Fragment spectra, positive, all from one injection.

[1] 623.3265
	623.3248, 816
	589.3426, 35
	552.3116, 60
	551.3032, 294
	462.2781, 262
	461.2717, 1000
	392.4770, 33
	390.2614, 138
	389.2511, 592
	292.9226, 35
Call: Unassigned. RT 187 s.

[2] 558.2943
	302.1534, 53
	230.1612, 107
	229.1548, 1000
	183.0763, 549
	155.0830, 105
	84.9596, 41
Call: Ion formula C28H40N5O7+; adduct and structure open. RT 189 s.
Assigned peaks: 302.1534 = C21H20NO+; 230.1612 = C9H20N5O2+; 229.1548 = C11H21N2O3+; 183.0763 = C8H11N2O3+

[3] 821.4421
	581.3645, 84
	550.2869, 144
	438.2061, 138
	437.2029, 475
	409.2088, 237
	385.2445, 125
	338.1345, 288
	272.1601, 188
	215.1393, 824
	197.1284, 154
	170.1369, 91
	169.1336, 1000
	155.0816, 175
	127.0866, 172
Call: Likely formula C38H60N8O12 ([M+H]+, ion C38H61N8O12+). RT 166 s.
Assigned peaks: 338.1345 = C15H20N3O6+; 272.1601 = C12H22N3O4+; 215.1393 = C10H19N2O3+; 197.1284 = C10H17N2O2+; 169.1336 = C9H17N2O+; 155.0816 = C7H11N2O2+; 127.0866 = C6H11N2O+
Structure candidates for C38H60N8O12 [M+H]+, most likely first: CC(C)CC(NC(=O)C(NC(=O)C1CCCN1C(=O)C(CCC(=O)O)NC(=O)C1CCC(=O)N1)C(C)C)C(=O)NCC(=O)N1CCCC1C(=O)NC(C(=O)O)C(C)C (in silico): 0.20; something else: 0.80

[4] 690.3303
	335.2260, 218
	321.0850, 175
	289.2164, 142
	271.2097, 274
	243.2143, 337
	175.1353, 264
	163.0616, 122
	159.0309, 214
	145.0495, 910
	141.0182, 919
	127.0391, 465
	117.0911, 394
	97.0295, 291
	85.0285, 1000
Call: Ion formula C32H52NO15+; adduct and structure open. RT 198 s.
Assigned peaks: 335.2260 = C23H29NO+•; 321.0850 = C15H15NO7+•; 289.2164 = C19H29O2+; 175.1353 = C12H17N+•; 159.0309 = C9H5NO2+•; 145.0495 = C6H9O4+; 141.0182 = C6H5O4+; 127.0391 = C6H7O3+; 117.0911 = C6H13O2+; 85.0285 = C4H5O2+

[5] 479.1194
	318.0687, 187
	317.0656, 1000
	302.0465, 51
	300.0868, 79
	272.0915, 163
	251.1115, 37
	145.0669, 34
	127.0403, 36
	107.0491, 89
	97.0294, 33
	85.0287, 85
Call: Ion formula C22H23O12+; adduct and structure open. Class: Flavonoids. RT 166 s.
Assigned peaks: 317.0656 = C16H13O7+ loss of C6H10O5; 107.0491 = C7H7O+; 85.0287 = C4H5O2+

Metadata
Sample origin: Zea mays
Instrument: Q-Exactive
Preparation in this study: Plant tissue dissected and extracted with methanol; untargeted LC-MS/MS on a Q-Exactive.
Extract: methanol
Material: corn plant tissue
Treatment: untreated control
Study: Corn-Bacillus Interaction V
MassIVE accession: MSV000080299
